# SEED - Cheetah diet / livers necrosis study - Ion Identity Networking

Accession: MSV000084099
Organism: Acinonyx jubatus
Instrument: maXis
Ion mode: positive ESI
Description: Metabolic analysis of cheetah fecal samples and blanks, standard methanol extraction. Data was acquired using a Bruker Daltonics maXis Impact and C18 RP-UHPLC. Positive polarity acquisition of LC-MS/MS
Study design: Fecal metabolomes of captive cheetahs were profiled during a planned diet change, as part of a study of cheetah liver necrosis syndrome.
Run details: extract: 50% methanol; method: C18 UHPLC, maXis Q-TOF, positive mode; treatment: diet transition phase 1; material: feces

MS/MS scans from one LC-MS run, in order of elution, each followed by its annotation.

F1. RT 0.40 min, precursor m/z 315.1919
86.0961  3 <C5H12N+>; 98.0972  3 <C6H12N+>
105.0357  8; 110.0948  4
119.0483  3 <C8H7O+>; 132.1020  4 <C6H14NO2+>
136.0739  8; 138.1280  24 <C9H16N+>
147.0457  3; 149.0578  16
150.1282  33 <C10H16N+>; 151.1315  9
152.1427  21 <C10H18N+>; 153.1477  5
160.0608  5 <C6H10NO4+>; 165.0536  6 <C9H9O3+>
169.1706  15 <C10H21N2+>; 170.0490  3
179.1524  3; 182.0809  6 <C9H12NO3+>
197.1651  4 <C11H21N2O+>; 225.1591  14 <C12H21N2O2+ loss of C3H6O3>
251.1751  11 <C14H23N2O2+ loss of CH2O2 + H2O>; 269.1856  19 <C14H25N2O3+ loss of CH2O2>
270.1865  4; 297.1812  11 <C15H25N2O4+ loss of H2O>
298.1820  4; 315.1912  100 <precursor>
Call: Likely formula C15H26N2O5 ([M+H]+, ion C15H27N2O5+).

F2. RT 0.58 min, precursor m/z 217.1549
70.0653  21 <C4H8N+>; 72.0814  100 <C4H10N+>
73.0766  9 <C3H9N2+>; 84.0815  18 <C5H10N+>
84.9592  6; 97.9686  5
116.0709  25 <C5H10NO2+>; 125.0708  6
Call: Likely formula C10H20N2O3 ([M+H]+, ion C10H21N2O3+). Class: Carboxylic acids and derivatives.
Chance of each structure for C10H20N2O3 [M+H]+: Valylvaline, CC(C)C(N)C(=O)NC(C(=O)O)C(C)C 0.16 | not listed 0.84

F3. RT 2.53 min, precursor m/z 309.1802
107.0498  7 <C7H7O+>; 120.0803  17 <C8H10N+>
129.1035  10; 131.0499  29 <C9H7O+>
146.0604  6 <C9H8NO+>; 149.0605  5 <C9H9O2+>
170.0641  8; 186.0935  10
204.1017  100 <C12H14NO2+>; 205.1051  17
250.1079  71 <C13H16NO4+ loss of C3H9N>
Call: Likely formula C16H25N2O4 ([M]+, ion C16H25N2O4+).
Chance of each structure for C16H25N2O4 [M]+: C[N+](C)(C)CC(O)CC(=O)NC(Cc1ccccc1)C(=O)O (in silico) 0.21 | not listed 0.79

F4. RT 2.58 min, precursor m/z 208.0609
91.0553  2; 116.0493  19
117.0544  3; 134.0602  17 <C8H8NO+ loss of C2H2O3>
144.0446  27 <C9H6NO+ loss of CH2O2 + H2O>; 145.0481  3
148.0394  8 <C8H6NO2+ loss of C2H4O2>; 162.0554  100 <C9H8NO2+ loss of CH2O2>
163.0573  9
Call: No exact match. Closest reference: 2-oxo-1,2,3,4-tetrahydroquinoline-4-carboxylic acid, O=C1CC(C(=O)O)c2ccccc2N1 ([M+H]+ 192.0655), shifted by +15.9949 (+O). (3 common, 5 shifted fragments) That gives C10H9NO4 ([M+H]+). Probably an extra oxygen (hydroxylated or oxidized form); the site is not known. Treat the relationship as a lead only.

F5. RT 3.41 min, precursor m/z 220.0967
77.0375  5; 79.0551  16 <C6H7+>
91.0546  17 <C7H7+>; 103.0545  41 <C8H7+>
104.0566  6; 105.0424  5
105.0700  100 <C8H9+>; 106.0734  7
107.0501  11; 107.0786  5
110.0611  5; 120.0820  8
124.0764  22 <C7H10NO+ loss of C5H4O2>; 128.0606  6
129.0696  38 <C10H9+ loss of C2H5NO3>; 130.0656  15 <C9H8N+ loss of C3H6O3>
131.0484  5 <C9H7O+ loss of C3H7NO2>; 136.0774  5
144.0818  8; 146.0966  16 <C10H12N+ loss of C2H2O3>
156.0808  32 <C11H10N+ loss of CH2O2 + H2O>; 157.0669  6
159.0328  5; 174.0244  8
174.0909  24 <C11H12NO+ loss of CH2O2>; 192.0326  5
210.0446  5; 220.0941  6
Call: The ion is C12H14NO3+. Class: Carboxylic acids and derivatives.

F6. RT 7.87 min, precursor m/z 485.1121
225.0398  7 <C8H11F2O3S+>; 226.0404  6
485.1127  100 <precursor>
Call: The ion is C23H21F3N2NaO3S+. Another ion of the same compound would help confirm this.

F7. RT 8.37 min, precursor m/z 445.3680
69.0705  7 <C5H9+>; 109.1015  5 <C8H13+>
137.0959  5 <C9H13O+>; 145.1034  8
149.0974  10; 161.1324  5 <C12H17+>
163.1115  11 <C11H15O+>; 165.0915  100 <C10H13O2+>
166.0936  14; 175.1127  7 <C12H15O+>
177.0916  15 <C11H13O2+>; 187.1153  6
191.1065  23 <C12H15O2+>; 202.1292  5
203.1085  9; 203.1425  6 <C14H19O+>
205.1241  24; 227.1419  6
369.3014  5; 427.3628  6
Call: The ion is C29H49O3+. Class: Prenol lipids.
Chance of each structure for C29H48O3 [M+H]+: Cc1c(C)c2c(c(C)c1O)CC(=O)C(C)(CCCC(C)CCCC(C)CCCC(C)C)O2 0.07 | Cc1c(C)c2c(c(C)c1O)CCC(C)(CCCC(C)CCCC(C)CCCC(C)C=O)O2 (in silico) 0.05 | not listed 0.88

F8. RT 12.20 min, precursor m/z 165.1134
83.0589  11; 107.0607  78 <C6H7N2+ loss of C2H6N2>
108.0532  6; 121.0792  8
123.0793  8; 124.0871  100 <C6H10N3+ loss of C2H3N>
125.0861  13; 148.0883  26
163.0930  10; 165.1142  7 <precursor>
Call: The ion is C8H13N4+.
